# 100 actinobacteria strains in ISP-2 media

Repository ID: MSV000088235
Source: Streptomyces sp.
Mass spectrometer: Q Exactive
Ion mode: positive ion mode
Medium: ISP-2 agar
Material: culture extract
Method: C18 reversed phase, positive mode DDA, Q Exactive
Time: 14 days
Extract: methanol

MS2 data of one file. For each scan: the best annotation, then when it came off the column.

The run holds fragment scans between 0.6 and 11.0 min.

MsmsSpectrum(spectrumId=1, selectedIonMz=369.0968, chargeState="1+", productMz=np.array([177.055,178.058,199.075,203.034,215.070,239.070,240.073,241.086,243.065,244.068,245.044,263.070,267.065,281.081,285.075,291.065,309.076,310.079,327.086,328.089,369.096]), relInt=np.array([999,40,41,107,124,578,42,32,613,34,32,98,260,32,32,40,431,35,283,30,129]), label=["C10H9O3+","","C13H11O2+","C11H7O4+","C13H11O3+","C15H11O3+","","","C14H11O4+","","","C17H11O3+","C16H11O4+","","","","C18H13O5+ (C2H4O2 lost)","","C18H15O6+ (C2H2O lost)","","precursor"])
Call: Likely formula C20H16O7 ([M+H]+, ion C20H17O7+). tR 3.9 min.
Possible structures for C20H16O7 [M+H]+ (probability): 48% CC(=O)c1c(O)cc(O)cc1-c1c(O)cccc1Cc1cc(O)cc(=O)o1; 3% CC(=O)OC1=CC2=C3c4ccc(OC(C)=O)cc4OCC3(O)CC2=CC1=O; 3% CC(=O)c1c(O)cc(O)cc1-c1c(O)cccc1Cc1ccc(O)c(=O)o1; 46% not listed

MsmsSpectrum(spectrumId=2, selectedIonMz=717.3567, chargeState="1+", productMz=np.array([113.071,114.055,131.081,132.081,159.092,160.095,187.087,215.139,243.134,271.140,273.156,289.151,290.154,429.213,430.209,458.203,475.230,476.233]), relInt=np.array([105,47,424,30,999,46,77,56,333,437,46,588,34,37,43,38,322,47]), label=["C5H9N2O+","C5H8NO2+","C5H11N2O2+","","C10H11N2+","","C11H11N2O+","C10H19N2O3+","","","","","","","","","",""])
Call: Likely formula C33H48N8O10 ([M+H]+, ion C33H49N8O10+). tR 3.5 min.

MsmsSpectrum(spectrumId=3, selectedIonMz=355.2339, chargeState="1+", productMz=np.array([101.060,101.071,116.070,120.081,123.080,128.082,129.066,129.102,130.065,132.102,134.097,146.060,154.159,155.082,195.113,196.145,197.128,208.096,211.180,224.139,225.123,225.160,228.159,239.176,242.150,243.170,255.170,308.899,310.213,315.042,326.207,327.212,337.117,338.209,349.923,355.234]), relInt=np.array([40,48,94,75,76,52,108,131,59,999,60,53,40,40,92,156,884,49,55,110,71,41,55,42,356,122,48,87,38,43,772,39,46,39,38,926]), label=["","C4H9N2O+","C5H10NO2+","C8H10N+","C8H11O+","C5H10N3O+","C5H9N2O2+","C6H13N2O+","C9H8N+","C6H14NO2+","C9H12N+","C9H8NO+","","","C10H15N2O2+","C10H18N3O+","C10H17N2O2+","C11H14NO3+","C12H23N2O+","C11H18N3O2+","C11H17N2O3+","C12H21N2O2+","C12H22NO3+","C13H23N2O2+","C11H20N3O3+","C12H23N2O3+","C13H23N2O3+","","","","C16H28N3O4+ (CH3N lost)","","","","","precursor"])
Call: Composition C17H31N4O4+; not identified further. tR 3.4 min.

MsmsSpectrum(spectrumId=4, selectedIonMz=380.1450, chargeState="1+", productMz=np.array([100.076,121.028,128.071,130.086,134.060,145.097,151.084,162.055,163.108,175.108,178.050,180.065,190.050,207.076,208.060,221.126,232.129,334.140,352.150,353.154,362.135,380.145]), relInt=np.array([117,41,181,10,20,15,19,92,24,27,47,10,31,42,139,30,40,44,321,34,21,999]), label=["C5H10NO+","C7H5O2+","C6H10NO2+","","C8H8NO+","C6H13N2O2+","","C9H8NO2+","C6H15N2O3+","C7H15N2O3+","C9H8NO3+","","C10H8NO3+","C10H11N2O3+","C10H10NO4+","","C9H18N3O4+","C16H20N3O5+ (CH2O2 lost)","C16H22N3O6+ (CO lost)","","C17H20N3O6+ (H2O lost)","precursor"])
Call: Likely formula C17H21N3O7 ([M+H]+, ion C17H22N3O7+). tR 3.7 min.
Possible structures for C17H21N3O7 [M+H]+ (probability): 10% O=CN(O)CCCCC(NC(=O)C1COC(c2ccccc2O)=N1)C(=O)O (in silico); 90% not listed

MsmsSpectrum(spectrumId=5, selectedIonMz=379.0811, chargeState="1+", productMz=np.array([303.065,307.096,320.068,321.072,335.091,336.095,347.055,365.066,379.081]), relInt=np.array([41,68,642,76,999,115,195,37,185]), label=["C19H11O4+ (C2H4O3 lost)","C19H15O4+ (C2O3 lost)","C19H12O5+•","","C20H15O5+ (CO2 lost)","","C20H11O6+ (CH4O lost)","","precursor"])
Call: Composition C21H15O7+; not identified further. tR 3.9 min.

MsmsSpectrum(spectrumId=6, selectedIonMz=602.2657, chargeState="1+", productMz=np.array([116.071,120.081,159.092,167.082,213.123,217.134,218.137,245.128,246.132,257.095,263.139,312.138,340.133,341.136,360.192,459.206]), relInt=np.array([236,34,68,41,47,999,59,532,48,45,54,39,407,42,126,51]), label=["C5H10NO2+","","C10H11N2+","C8H11N2O2+","C10H17N2O3+","C13H17N2O+","","C14H17N2O2+","","","C14H19N2O3+","","C15H22N3O4S+","","","C23H31N4O4S+"])
Call: Likely formula C29H39N5O7S ([M+H]+, ion C29H40N5O7S+). tR 3.8 min.
Possible structures for C29H39N5O7S [M+H]+ (probability): 22% CSCCC(NC(=O)C1CCC(=O)N1)C(=O)N1CCCC1C(=O)NC(Cc1ccccc1)C(=O)N1CCCC1C(=O)O (in silico); 78% not listed

MsmsSpectrum(spectrumId=7, selectedIonMz=373.2447, chargeState="1+", productMz=np.array([101.071,129.066,132.102,145.097,157.134,185.129,197.128,199.180,242.150,243.154,245.186,246.190,326.208,337.212,355.235,357.144]), relInt=np.array([129,124,92,152,40,64,315,71,496,39,999,64,30,40,106,35]), label=["C4H9N2O+","C5H9N2O2+","C6H14NO2+","C6H13N2O2+","","C9H17N2O2+","C10H17N2O2+","C11H23N2O+","C11H20N3O3+","","C12H25N2O3+","","","","C17H31N4O4+ (H2O lost)",""])
Call: Likely formula C17H32N4O5 ([M+H]+, ion C17H33N4O5+). tR 3.5 min.

MsmsSpectrum(spectrumId=8, selectedIonMz=434.1229, chargeState="1+", productMz=np.array([293.081,294.084,321.076,322.079,339.086,343.096,353.081,358.071,370.108,371.091,372.089,374.066,375.069,388.118,398.102,399.086,399.107,416.113,417.096,417.117,434.123]), relInt=np.array([671,76,999,129,126,31,41,167,96,216,50,740,110,178,694,116,93,557,60,82,85]), label=["C18H13O4+","","C19H13O5+","","C19H15O6+ (C5H5NO lost)","","C23H13O4+ (CH7NO3 lost)","C21H12NO5+ (C3H8O2 lost)","C23H16NO4+ (CH2O2 + H2O lost)","C23H15O5+ (CH5NO2 lost)","","C21H12NO6+ (C3H8O lost)","","C23H18NO5+ (CH2O2 lost)","C24H16NO5+ (2 H2O lost)","C24H15O6+ (H2O + NH3 lost)","","C24H18NO6+ (H2O lost)","C24H17O7+ (NH3 lost)","","precursor"])
Call: Composition C24H20NO7+; not identified further. tR 3.7 min.

MsmsSpectrum(spectrumId=9, selectedIonMz=327.0861, chargeState="1+", productMz=np.array([201.055,243.065,244.069,269.044,285.076,309.076,327.086]), relInt=np.array([34,999,78,65,129,44,198]), label=["","C14H11O4+ (C4H4O2 lost)","","C15H9O5+ (C3H6O lost)","C16H13O5+ (C2H2O lost)","C18H13O5+ (H2O lost)","precursor"])
Call: Likely formula C18H14O6 ([M+H]+, ion C18H15O6+). tR 3.6 min.

MsmsSpectrum(spectrumId=10, selectedIonMz=530.2964, chargeState="1+", productMz=np.array([120.081,127.087,155.082,229.155,230.159,302.150]), relInt=np.array([69,72,150,999,54,164]), label=["C8H10N+","C6H11N2O+","C7H11N2O2+","C11H21N2O3+","","C16H20N3O3+"])
Call: Likely formula C27H39N5O6 ([M+H]+, ion C27H40N5O6+). tR 3.5 min.
Possible structures for C27H39N5O6 [M+H]+ (probability): 45% CCC(C)C(NC(=O)C1CCCN1C(=O)C(Cc1ccccc1)NC(=O)C1CCCN1C(=O)CN)C(=O)O; 14% CC(C)CC(NC(=O)C1CCCN1C(=O)C(Cc1ccccc1)NC(=O)C1CCCN1C(=O)CN)C(=O)O; 41% not listed

MsmsSpectrum(spectrumId=11, selectedIonMz=385.0921, chargeState="1+", productMz=np.array([151.039,193.050,194.053,219.029,261.039]), relInt=np.array([391,999,60,145,42]), label=["C8H7O3+","C10H9O4+","","C11H7O5+","C13H9O6+"])
Call: Composition C20H17O8+; not identified further. tR 3.4 min.
